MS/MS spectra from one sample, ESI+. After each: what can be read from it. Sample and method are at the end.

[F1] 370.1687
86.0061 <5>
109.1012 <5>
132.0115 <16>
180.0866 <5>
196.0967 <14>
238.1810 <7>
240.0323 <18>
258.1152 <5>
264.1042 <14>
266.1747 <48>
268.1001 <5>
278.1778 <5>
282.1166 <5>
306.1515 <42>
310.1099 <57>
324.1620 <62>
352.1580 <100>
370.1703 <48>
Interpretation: Ion C18H28NO5S+, likely [M+H]+ of C18H27NO5S; structure open. RT = 301 s.
Annotated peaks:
- 86.0061 C3H4NS+
- 109.1012 C8H13+
- 132.0115 C4H6NO2S+
- 180.0866 C6H14NO5+ (loss of C12H14S)
- 196.0967 C10H14NO3+ (loss of C8H14O2S)
- 238.1810 C14H24NO2+ (loss of C4H4O3S)
- 240.0323 C10H10NO4S+ (loss of C8H18O)
- 258.1152 C12H20NO3S+ (loss of C6H8O2)
- 264.1042 C14H18NO2S+ (loss of C4H10O3)
- 266.1747 C15H24NO3+ (loss of C3H4O2S)
- 268.1001 C13H18NO3S+ (loss of C5H10O2)
- 282.1166 C14H20NO3S+ (loss of C4H8O2)
- 306.1515 C17H24NO2S+ (loss of CH2O2 + H2O)
- 310.1099 C15H20NO4S+ (loss of C3H8O)
- 324.1620 C17H26NO3S+ (loss of CH2O2)
- 352.1580 C18H26NO4S+ (loss of H2O)
- 370.1703 C18H28NO5S+ (precursor)

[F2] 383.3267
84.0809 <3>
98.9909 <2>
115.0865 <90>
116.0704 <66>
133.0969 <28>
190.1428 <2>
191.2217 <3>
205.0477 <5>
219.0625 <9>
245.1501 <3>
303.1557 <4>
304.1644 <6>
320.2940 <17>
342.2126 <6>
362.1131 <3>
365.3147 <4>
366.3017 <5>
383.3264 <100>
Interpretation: Ion C22H43N2O3+, likely [M+H]+ of C22H42N2O3; structure open. RT = 302 s.
Annotated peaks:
- 115.0865 C5H11N2O+
- 116.0704 C5H10NO2+
- 133.0969 C5H13N2O2+
- 320.2940 C21H38NO+ (loss of CH5NO2)
- 365.3147 C22H41N2O2+ (loss of H2O)
- 366.3017 C22H40NO3+ (loss of NH3)
- 383.3264 C22H43N2O3+ (precursor)

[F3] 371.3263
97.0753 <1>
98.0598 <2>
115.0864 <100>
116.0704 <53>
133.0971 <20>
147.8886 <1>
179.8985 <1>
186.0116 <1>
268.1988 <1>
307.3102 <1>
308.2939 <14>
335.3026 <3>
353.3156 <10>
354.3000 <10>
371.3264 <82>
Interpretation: C21H42N2O3, [M+H]+: Ornithine-C16:0 or an isomer (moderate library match). CCCCCCCCCCCCCCCC(=O)NC(CCCN)C(=O)O Branching and double-bond position are not determined by this spectrum. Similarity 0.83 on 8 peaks. RT = 304 s.
Annotated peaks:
- 97.0753 C5H9N2+
- 98.0598 C5H8NO+
- 115.0864 C5H11N2O+
- 116.0704 C5H10NO2+
- 133.0971 C5H13N2O2+
- 307.3102 C20H39N2+ (loss of CH2O2 + H2O)
- 308.2939 C20H38NO+ (loss of CH5NO2)
- 354.3000 C21H40NO3+ (loss of NH3)
- 371.3264 C21H43N2O3+ (precursor)

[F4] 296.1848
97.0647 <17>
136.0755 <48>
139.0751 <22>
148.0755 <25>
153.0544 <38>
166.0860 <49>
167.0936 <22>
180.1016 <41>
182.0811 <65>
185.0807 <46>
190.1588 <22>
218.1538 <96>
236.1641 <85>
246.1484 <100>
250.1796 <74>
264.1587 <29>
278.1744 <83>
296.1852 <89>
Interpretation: Ion C16H26NO4+, likely [M+H]+ of C16H25NO4; structure open. RT = 305 s.
Annotated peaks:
- 97.0647 C6H9O+ (loss of C10H17NO3)
- 136.0755 C8H10NO+ (loss of C8H16O3)
- 139.0751 C8H11O2+ (loss of C8H15NO2)
- 148.0755 C9H10NO+ (loss of C7H16O3)
- 153.0544 C8H9O3+ (loss of C8H17NO)
- 166.0860 C9H12NO2+ (loss of C7H14O2)
- 167.0936 C9H13NO2+•
- 180.1016 C10H14NO2+ (loss of C6H12O2)
- 182.0811 C9H12NO3+ (loss of C7H14O)
- 185.0807 C9H13O4+ (loss of C7H13N)
- 190.1588 C13H20N+ (loss of C3H6O4)
- 218.1538 C14H20NO+ (loss of C2H6O3)
- 236.1641 C14H22NO2+ (loss of C2H4O2)
- 246.1484 C15H20NO2+ (loss of CH6O2)
- 250.1796 C15H24NO2+ (loss of CH2O2)
- 264.1587 C15H22NO3+ (loss of CH4O)
- 278.1744 C16H24NO3+ (loss of H2O)
- 296.1852 C16H26NO4+ (precursor)

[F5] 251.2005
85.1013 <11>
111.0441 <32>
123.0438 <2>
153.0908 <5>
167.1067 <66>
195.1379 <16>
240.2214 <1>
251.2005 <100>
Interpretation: Ion C16H27O2+, likely [M+H]+ of C16H26O2; structure open. RT = 310 s.
Chance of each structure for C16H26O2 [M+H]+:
- CCCCCCc1c(O)cc(CCCC)cc1O (in silico): 0.15
- none of these: 0.85
Annotated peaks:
- 85.1013 C6H13+ (loss of C10H14O2)
- 111.0441 C6H7O2+ (loss of C10H20)
- 153.0908 C9H13O2+ (loss of C7H14)
- 167.1067 C10H15O2+ (loss of C6H12)
- 195.1379 C12H19O2+ (loss of C4H8)
- 251.2005 C16H27O2+ (precursor)

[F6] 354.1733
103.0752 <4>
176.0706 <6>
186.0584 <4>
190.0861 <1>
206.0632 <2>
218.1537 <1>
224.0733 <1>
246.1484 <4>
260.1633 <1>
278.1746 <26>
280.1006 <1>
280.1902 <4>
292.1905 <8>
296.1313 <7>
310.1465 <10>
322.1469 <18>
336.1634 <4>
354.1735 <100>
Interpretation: Composition C18H28NO4S+; not identified further. RT = 310 s.
Annotated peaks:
- 103.0752 C5H11O2+
- 176.0706 C10H10NO2+ (loss of C8H18O2S)
- 186.0584 C8H12NO2S+ (loss of C10H16O2)
- 190.0861 C11H12NO2+ (loss of C7H16O2S)
- 206.0632 C11H12NOS+ (loss of C7H16O3)
- 218.1537 C14H20NO+ (loss of C4H8O3S)
- 224.0733 C11H14NO2S+ (loss of C7H14O2)
- 246.1484 C15H20NO2+ (loss of C3H8O2S)
- 260.1633 C16H22NO2+ (loss of C2H6O2S)
- 278.1746 C16H24NO3+ (loss of C2H4OS)
- 280.1006 C14H18NO3S+ (loss of C4H10O)
- 280.1902 C16H26NO3+ (loss of C2H2OS)
- 292.1905 C17H26NO3+ (loss of CH2OS)
- 296.1313 C15H22NO3S+ (loss of C3H6O)
- 310.1465 C16H24NO3S+ (loss of C2H4O)
- 322.1469 C17H24NO3S+ (loss of CH4O)
- 336.1634 C18H26NO3S+ (loss of H2O)
- 354.1735 C18H28NO4S+ (precursor)

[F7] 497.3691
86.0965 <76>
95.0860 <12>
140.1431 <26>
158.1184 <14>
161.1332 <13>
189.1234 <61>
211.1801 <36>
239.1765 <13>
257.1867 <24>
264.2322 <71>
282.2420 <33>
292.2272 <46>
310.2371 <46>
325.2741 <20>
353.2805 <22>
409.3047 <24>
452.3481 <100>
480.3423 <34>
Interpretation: Ion C26H49N4O5+, likely [M+NH4]+ of C26H45N3O5; structure open. Class: Peptidomimetics. RT = 311 s.
Annotated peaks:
- 86.0965 C5H12N+
- 95.0860 C7H11+
- 140.1431 C9H18N+
- 158.1184 C8H16NO2+
- 161.1332 C12H17+
- 189.1234 C8H17N2O3+
- 211.1801 C12H23N2O+
- 239.1765 C13H23N2O2+
- 257.1867 C13H25N2O3+
- 264.2322 C17H30NO+
- 282.2420 C17H32NO2+
- 292.2272 C18H30NO2+
- 310.2371 C18H32NO3+ (loss of C8H17N3O2)
- 325.2741 C20H37O3+ (loss of C6H12N4O2)
- 353.2805 C20H37N2O3+ (loss of C6H12N2O2)
- 409.3047 C23H41N2O4+ (loss of C3H8N2O)
- 452.3481 C25H46N3O4+ (loss of CH3NO)
- 480.3423 C26H46N3O5+ (loss of NH3)

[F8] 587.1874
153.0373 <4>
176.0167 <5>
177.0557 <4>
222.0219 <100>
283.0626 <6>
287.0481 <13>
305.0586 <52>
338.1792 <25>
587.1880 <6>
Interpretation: Ion C29H35N2O7S2+, likely [M+H]+ of C29H34N2O7S2; structure open. RT = 315 s.
Annotated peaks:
- 176.0167 C9H6NOS+
- 222.0219 C10H8NO3S+
- 283.0626 C13H15O5S+
- 338.1792 C18H28NO3S+
- 587.1880 C29H35N2O7S2+ (precursor)

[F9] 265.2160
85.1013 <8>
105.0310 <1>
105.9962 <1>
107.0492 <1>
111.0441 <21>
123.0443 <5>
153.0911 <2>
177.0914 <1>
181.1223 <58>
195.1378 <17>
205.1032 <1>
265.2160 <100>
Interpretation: Composition C17H29O2+; not identified further. Class: Phenols. RT = 316 s.
Annotated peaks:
- 85.1013 C6H13+ (loss of C11H16O2)
- 111.0441 C6H7O2+ (loss of C11H22)
- 123.0443 C7H7O2+ (loss of C10H22)
- 153.0911 C9H13O2+ (loss of C8H16)
- 181.1223 C11H17O2+ (loss of C6H12)
- 195.1378 C12H19O2+ (loss of C5H10)
- 265.2160 C17H29O2+ (precursor)

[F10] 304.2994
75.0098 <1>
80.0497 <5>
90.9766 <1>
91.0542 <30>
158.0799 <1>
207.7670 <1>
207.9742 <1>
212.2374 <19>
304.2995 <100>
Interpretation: Benzododecinium, CCCCCCCCCCCC[N+](C)(C)Cc1ccccc1 or a close isomer (C21H38N, [M]+). Class: Benzene and substituted derivatives. RT = 318 s.
Chance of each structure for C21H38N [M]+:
- Benzododecinium, CCCCCCCCCCCC[N+](C)(C)Cc1ccccc1: 0.97
- none of these: 0.03
Annotated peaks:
- 80.0497 C5H6N+
- 91.0542 C7H7+
- 212.2374 C14H30N+ (loss of C7H8)
- 304.2995 C21H38N+ (precursor)

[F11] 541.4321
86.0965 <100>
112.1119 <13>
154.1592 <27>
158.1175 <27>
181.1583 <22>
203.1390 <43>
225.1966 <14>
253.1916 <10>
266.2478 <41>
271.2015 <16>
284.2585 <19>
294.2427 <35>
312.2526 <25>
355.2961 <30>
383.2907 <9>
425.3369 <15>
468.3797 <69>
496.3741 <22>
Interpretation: Ion C29H57N4O5+, likely [M+NH4]+ of C29H53N3O5; structure open. Class: Peptidomimetics. RT = 319 s.
Annotated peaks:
- 86.0965 C5H12N+
- 112.1119 C7H14N+
- 154.1592 C10H20N+
- 158.1175 C8H16NO2+
- 181.1583 C12H21O+
- 203.1390 C9H19N2O3+
- 225.1966 C13H25N2O+
- 253.1916 C14H25N2O2+
- 266.2478 C17H32NO+
- 271.2015 C14H27N2O3+
- 284.2585 C17H34NO2+
- 294.2427 C18H32NO2+
- 312.2526 C18H34NO3+
- 355.2961 C20H39N2O3+ (loss of C9H18N2O2)
- 383.2907 C21H39N2O4+ (loss of C8H18N2O)
- 425.3369 C24H45N2O4+ (loss of C5H12N2O)
- 468.3797 C26H50N3O4+ (loss of C3H7NO)
- 496.3741 C27H50N3O5+ (loss of C2H7N)

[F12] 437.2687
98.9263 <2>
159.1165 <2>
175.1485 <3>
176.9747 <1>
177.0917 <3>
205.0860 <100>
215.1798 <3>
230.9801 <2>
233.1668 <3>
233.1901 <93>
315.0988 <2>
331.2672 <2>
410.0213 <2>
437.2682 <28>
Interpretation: Composition C28H37O4+; not identified further. RT = 320 s.
Annotated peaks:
- 205.0860 C12H13O3+
- 233.1901 C16H25O+
- 437.2682 C28H37O4+ (precursor)

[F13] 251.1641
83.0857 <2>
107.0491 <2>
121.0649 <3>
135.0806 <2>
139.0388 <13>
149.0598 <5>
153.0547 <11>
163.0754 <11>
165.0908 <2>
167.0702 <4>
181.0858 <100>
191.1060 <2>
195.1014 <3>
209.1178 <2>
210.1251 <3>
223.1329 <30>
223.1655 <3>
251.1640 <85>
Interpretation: Composition C15H23O3+; not identified further. RT = 321 s.
Annotated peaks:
- 139.0388 C7H7O3+ (loss of C8H16)
- 149.0598 C9H9O2+ (loss of C6H14O)
- 153.0547 C8H9O3+ (loss of C7H14)
- 163.0754 C10H11O2+ (loss of C5H12O)
- 167.0702 C9H11O3+ (loss of C6H12)
- 181.0858 C10H13O3+ (loss of C5H10)
- 223.1329 C13H19O3+ (loss of C2H4)
- 251.1640 C15H23O3+ (precursor)

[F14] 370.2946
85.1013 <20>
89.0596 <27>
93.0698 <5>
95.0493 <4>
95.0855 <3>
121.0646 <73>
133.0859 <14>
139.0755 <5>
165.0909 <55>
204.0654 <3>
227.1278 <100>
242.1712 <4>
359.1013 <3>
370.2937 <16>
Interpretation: Ion C21H40NO4+, likely [M+NH4]+ of C21H36O4; structure open. Class: Phenol ethers. RT = 324 s.
Chance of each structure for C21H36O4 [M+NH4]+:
- CCCCCCC(C)(C)c1ccc(OCCOCCOCCO)cc1: 0.29
- none of these: 0.71
Annotated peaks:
- 85.1013 C6H13+
- 93.0698 C7H9+
- 95.0493 C6H7O+
- 121.0646 C8H9O+
- 139.0755 C8H11O2+
- 165.0909 C10H13O2+
- 227.1278 C12H19O4+ (loss of C9H21N)
- 370.2937 C21H40NO4+ (precursor)

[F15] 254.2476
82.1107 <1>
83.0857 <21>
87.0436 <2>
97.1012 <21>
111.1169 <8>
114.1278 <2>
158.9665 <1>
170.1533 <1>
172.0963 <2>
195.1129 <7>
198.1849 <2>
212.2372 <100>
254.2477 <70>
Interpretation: Composition C16H32NO+; not identified further. RT = 325 s.
Annotated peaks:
- 83.0857 C6H11+ (loss of C10H21NO)
- 97.1012 C7H13+ (loss of C9H19NO)
- 111.1169 C8H15+ (loss of C8H17NO)
- 212.2372 C14H30N+ (loss of C2H2O)
- 254.2477 C16H32NO+ (precursor)

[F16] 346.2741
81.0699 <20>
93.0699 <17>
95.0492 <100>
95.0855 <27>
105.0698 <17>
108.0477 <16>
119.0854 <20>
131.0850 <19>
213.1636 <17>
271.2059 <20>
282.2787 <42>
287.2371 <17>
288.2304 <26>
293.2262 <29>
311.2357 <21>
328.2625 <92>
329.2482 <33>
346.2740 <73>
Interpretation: Composition C22H36NO2+; not identified further. RT = 327 s.
Annotated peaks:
- 81.0699 C6H9+
- 93.0699 C7H9+
- 95.0492 C6H7O+
- 95.0855 C7H11+
- 105.0698 C8H9+
- 119.0854 C9H11+
- 131.0850 C10H11+
- 213.1636 C16H21+ (loss of C6H15NO2)
- 271.2059 C19H27O+ (loss of C3H9NO)
- 287.2371 C20H31O+ (loss of C2H5NO)
- 293.2262 C22H29+ (loss of 2 H2O + NH3)
- 311.2357 C22H31O+ (loss of H2O + NH3)
- 328.2625 C22H34NO+ (loss of H2O)
- 329.2482 C22H33O2+ (loss of NH3)
- 346.2740 C22H36NO2+ (precursor)

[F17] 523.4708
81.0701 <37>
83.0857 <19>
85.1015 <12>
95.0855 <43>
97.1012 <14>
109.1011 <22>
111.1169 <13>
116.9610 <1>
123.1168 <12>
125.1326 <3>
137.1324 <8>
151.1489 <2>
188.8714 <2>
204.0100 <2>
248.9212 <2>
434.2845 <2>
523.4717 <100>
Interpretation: Best ion formula, uncertain: C33H63O4+. RT = 328 s.
Annotated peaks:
- 81.0701 C6H9+
- 83.0857 C6H11+
- 85.1015 C6H13+
- 95.0855 C7H11+
- 97.1012 C7H13+
- 109.1011 C8H13+
- 111.1169 C8H15+
- 123.1168 C9H15+
- 125.1326 C9H17+
- 137.1324 C10H17+
- 151.1489 C11H19+
- 523.4717 C33H63O4+ (precursor)

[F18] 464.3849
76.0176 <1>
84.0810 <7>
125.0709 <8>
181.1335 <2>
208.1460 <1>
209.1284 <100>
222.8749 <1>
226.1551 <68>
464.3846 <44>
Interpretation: Composition C27H50N3O3+; not identified further. RT = 330 s.
Annotated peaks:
- 84.0810 C5H10N+
- 125.0709 C6H9N2O+
- 209.1284 C11H17N2O2+
- 226.1551 C11H20N3O2+
- 464.3846 C27H50N3O3+ (precursor)

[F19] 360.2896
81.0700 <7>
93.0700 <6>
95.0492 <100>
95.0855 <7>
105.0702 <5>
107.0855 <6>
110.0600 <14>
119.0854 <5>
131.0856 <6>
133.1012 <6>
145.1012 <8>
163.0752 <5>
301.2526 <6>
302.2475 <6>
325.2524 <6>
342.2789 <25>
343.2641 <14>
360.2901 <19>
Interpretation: Composition C23H38NO2+; not identified further. RT = 334 s.
Annotated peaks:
- 81.0700 C6H9+
- 93.0700 C7H9+
- 95.0492 C6H7O+
- 95.0855 C7H11+
- 105.0702 C8H9+
- 107.0855 C8H11+
- 110.0600 C6H8NO+
- 119.0854 C9H11+
- 131.0856 C10H11+
- 133.1012 C10H13+
- 145.1012 C11H13+
- 163.0752 C10H11O2+ (loss of C13H27N)
- 301.2526 C21H33O+ (loss of C2H5NO)
- 302.2475 C20H32NO+ (loss of C3H6O)
- 325.2524 C23H33O+ (loss of H2O + NH3)
- 342.2789 C23H36NO+ (loss of H2O)
- 343.2641 C23H35O2+ (loss of NH3)
- 360.2901 C23H38NO2+ (precursor)

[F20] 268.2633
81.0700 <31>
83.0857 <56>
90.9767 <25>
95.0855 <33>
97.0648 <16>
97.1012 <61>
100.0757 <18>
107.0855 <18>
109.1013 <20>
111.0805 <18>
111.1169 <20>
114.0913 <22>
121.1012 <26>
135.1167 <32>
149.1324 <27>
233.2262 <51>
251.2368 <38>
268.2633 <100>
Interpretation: Composition C17H34NO+; not identified further. RT = 335 s.
Annotated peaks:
- 81.0700 C6H9+ (loss of C11H25NO)
- 83.0857 C6H11+ (loss of C11H23NO)
- 95.0855 C7H11+ (loss of C10H23NO)
- 97.0648 C6H9O+ (loss of C11H25N)
- 97.1012 C7H13+ (loss of C10H21NO)
- 100.0757 C5H10NO+ (loss of C12H24)
- 107.0855 C8H11+ (loss of C9H23NO)
- 109.1013 C8H13+ (loss of C9H21NO)
- 111.0805 C7H11O+ (loss of C10H23N)
- 111.1169 C8H15+ (loss of C9H19NO)
- 114.0913 C6H12NO+ (loss of C11H22)
- 121.1012 C9H13+ (loss of C8H21NO)
- 135.1167 C10H15+ (loss of C7H19NO)
- 233.2262 C17H29+ (loss of H2O + NH3)
- 251.2368 C17H31O+ (loss of NH3)
- 268.2633 C17H34NO+ (precursor)

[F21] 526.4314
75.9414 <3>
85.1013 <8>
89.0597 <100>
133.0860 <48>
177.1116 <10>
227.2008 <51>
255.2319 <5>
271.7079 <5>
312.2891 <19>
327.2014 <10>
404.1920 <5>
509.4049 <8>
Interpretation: Ion C27H60NO8+, likely [M+NH4]+ of C27H56O8; structure open. Class: Organooxygen compounds. RT = 335 s.
Chance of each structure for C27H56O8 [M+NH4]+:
- CCCCCCCCCCCCCOCCOCCOCCOCCOCCOCCOCCO: 0.45
- CC(C)CCCCCCCCCCOCCOCCOCCOCCOCCOCCOCCO: 0.06
- none of these: 0.49
Annotated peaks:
- 85.1013 C6H13+
- 227.2008 C14H27O2+
- 255.2319 C16H31O2+
- 327.2014 C14H31O8+ (loss of C13H29N)
- 509.4049 C27H57O8+ (loss of NH3)

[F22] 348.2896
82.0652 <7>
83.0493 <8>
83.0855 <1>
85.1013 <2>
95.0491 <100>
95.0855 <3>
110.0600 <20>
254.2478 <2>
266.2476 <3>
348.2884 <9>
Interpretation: Composition C22H38NO2+; not identified further. RT = 337 s.
Annotated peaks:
- 82.0652 C5H8N+
- 83.0493 C5H7O+
- 95.0491 C6H7O+
- 110.0600 C6H8NO+
- 348.2884 C22H38NO2+ (precursor)

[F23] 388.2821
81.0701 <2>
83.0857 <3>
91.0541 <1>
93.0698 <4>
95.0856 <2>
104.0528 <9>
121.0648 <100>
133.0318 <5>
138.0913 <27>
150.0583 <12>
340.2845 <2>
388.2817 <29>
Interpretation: Ion C24H38NO3+, likely [M+H]+ of C24H37NO3; structure open. RT = 337 s.
Annotated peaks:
- 121.0648 C8H9O+
- 138.0913 C8H12NO+
- 388.2817 C24H38NO3+ (precursor)

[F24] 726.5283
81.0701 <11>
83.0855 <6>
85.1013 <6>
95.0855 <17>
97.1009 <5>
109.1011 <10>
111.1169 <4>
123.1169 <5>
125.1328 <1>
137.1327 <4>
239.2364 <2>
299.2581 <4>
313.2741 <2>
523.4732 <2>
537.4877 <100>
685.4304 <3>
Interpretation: phosphatidylglycerol (or its isomer BMP); PG 31:0; C37H73O10P; [M+NH4]+. RT = 337 s.
Annotated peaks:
- 81.0701 C6H9+
- 83.0855 C6H11+
- 85.1013 C6H13+
- 95.0855 C7H11+
- 97.1009 C7H13+
- 109.1011 C8H13+
- 111.1169 C8H15+
- 123.1169 C9H15+
- 299.2581 C18H35O3+
- 537.4877 C34H65O4+ (loss of C3H12NO6P)

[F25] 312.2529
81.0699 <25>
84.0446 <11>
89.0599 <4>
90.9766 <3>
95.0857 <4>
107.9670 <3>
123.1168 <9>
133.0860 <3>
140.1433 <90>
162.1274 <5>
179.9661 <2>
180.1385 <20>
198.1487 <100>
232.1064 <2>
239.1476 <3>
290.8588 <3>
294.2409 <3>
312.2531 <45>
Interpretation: Best ion formula, uncertain: C18H34NO3+. RT = 338 s.
Annotated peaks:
- 81.0699 C6H9+
- 84.0446 C4H6NO+
- 123.1168 C9H15+ (loss of C9H19NO3)
- 140.1433 C9H18N+ (loss of C9H16O3)
- 162.1274 C11H16N+ (loss of C7H18O3)
- 180.1385 C11H18NO+ (loss of C7H16O2)
- 198.1487 C11H20NO2+ (loss of C7H14O)
- 312.2531 C18H34NO3+ (precursor)

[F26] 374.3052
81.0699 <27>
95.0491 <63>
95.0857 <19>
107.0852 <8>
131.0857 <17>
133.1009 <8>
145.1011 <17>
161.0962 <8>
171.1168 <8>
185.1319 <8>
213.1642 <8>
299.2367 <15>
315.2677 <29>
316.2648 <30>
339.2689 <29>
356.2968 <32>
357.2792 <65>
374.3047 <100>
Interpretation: Composition C24H40NO2+; not identified further. RT = 338 s.
Annotated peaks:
- 81.0699 C6H9+
- 95.0491 C6H7O+
- 95.0857 C7H11+
- 107.0852 C8H11+
- 131.0857 C10H11+
- 133.1009 C10H13+
- 145.1011 C11H13+
- 161.0962 C11H13O+
- 171.1168 C13H15+
- 185.1319 C14H17+ (loss of C10H23NO2)
- 213.1642 C16H21+ (loss of C8H19NO2)
- 299.2367 C21H31O+ (loss of C3H9NO)
- 315.2677 C22H35O+ (loss of C2H5NO)
- 316.2648 C21H34NO+ (loss of C3H6O)
- 339.2689 C24H35O+ (loss of H2O + NH3)
- 357.2792 C24H37O2+ (loss of NH3)
- 374.3047 C24H40NO2+ (precursor)

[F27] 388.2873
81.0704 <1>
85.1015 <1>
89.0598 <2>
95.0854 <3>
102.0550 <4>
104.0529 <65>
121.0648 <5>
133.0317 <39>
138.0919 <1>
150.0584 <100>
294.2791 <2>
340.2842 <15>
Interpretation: [M+H]+, C21H41NO3S, CCCCCCCCCCCCCCCC(=O)NC(CCSC)C(=O)O, Met-C16:0 [level 2] The spectrum does not place double bonds or branches. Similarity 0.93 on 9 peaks. RT = 339 s.
Annotated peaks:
- 81.0704 C6H9+
- 85.1015 C6H13+
- 95.0854 C7H11+
- 102.0550 C4H8NO2+
- 104.0529 C4H10NS+
- 133.0317 C5H9O2S+
- 150.0584 C5H12NO2S+
- 294.2791 C19H36NO+ (loss of C2H6O2S)
- 340.2842 C20H38NO3+ (loss of CH4S)

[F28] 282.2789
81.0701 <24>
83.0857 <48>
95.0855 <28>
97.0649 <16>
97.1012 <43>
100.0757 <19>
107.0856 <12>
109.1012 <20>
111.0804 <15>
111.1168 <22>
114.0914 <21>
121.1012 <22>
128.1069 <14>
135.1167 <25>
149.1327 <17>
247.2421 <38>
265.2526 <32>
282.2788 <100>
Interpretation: Composition C18H36NO+; not identified further. Class: Fatty Acyls. RT = 340 s.
Annotated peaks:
- 81.0701 C6H9+
- 83.0857 C6H11+ (loss of C12H25NO)
- 95.0855 C7H11+ (loss of C11H25NO)
- 97.0649 C6H9O+ (loss of C12H27N)
- 97.1012 C7H13+ (loss of C11H23NO)
- 100.0757 C5H10NO+ (loss of C13H26)
- 107.0856 C8H11+ (loss of C10H25NO)
- 109.1012 C8H13+ (loss of C10H23NO)
- 111.0804 C7H11O+ (loss of C11H25N)
- 111.1168 C8H15+ (loss of C10H21NO)
- 114.0914 C6H12NO+ (loss of C12H24)
- 121.1012 C9H13+ (loss of C9H23NO)
- 128.1069 C7H14NO+ (loss of C11H22)
- 135.1167 C10H15+ (loss of C8H21NO)
- 149.1327 C11H17+ (loss of C7H19NO)
- 247.2421 C18H31+ (loss of H2O + NH3)
- 265.2526 C18H33O+ (loss of NH3)
- 282.2788 C18H36NO+ (precursor)

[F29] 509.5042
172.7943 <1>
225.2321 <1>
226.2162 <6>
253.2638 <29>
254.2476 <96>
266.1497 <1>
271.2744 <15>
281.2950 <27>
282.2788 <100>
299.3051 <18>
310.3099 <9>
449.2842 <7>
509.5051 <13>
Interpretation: Ion C32H65N2O2+, likely [M+H]+ of C32H64N2O2; structure open. Class: Fatty Acyls. RT = 342 s.
Chance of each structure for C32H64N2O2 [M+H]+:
- N-[2-(tetradecanoylamino)ethyl]hexadecanamide, CCCCCCCCCCCCCCCC(=O)NCCNC(=O)CCCCCCCCCCCCC: 0.50
- none of these: 0.50
Annotated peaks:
- 226.2162 C14H28NO+
- 253.2638 C16H33N2+
- 254.2476 C16H32NO+
- 271.2744 C16H35N2O+
- 281.2950 C18H37N2+
- 282.2788 C18H36NO+
- 299.3051 C18H39N2O+
- 310.3099 C20H40NO+ (loss of C12H25NO)
- 509.5051 C32H65N2O2+ (precursor)

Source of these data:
Organisms in the study include: Pseudomonas, Bacillus
Instrument: Q Exactive
Run details: time: 96 hours; medium: LB; strain: 1606
Dataset: Pseud Bac timecourse
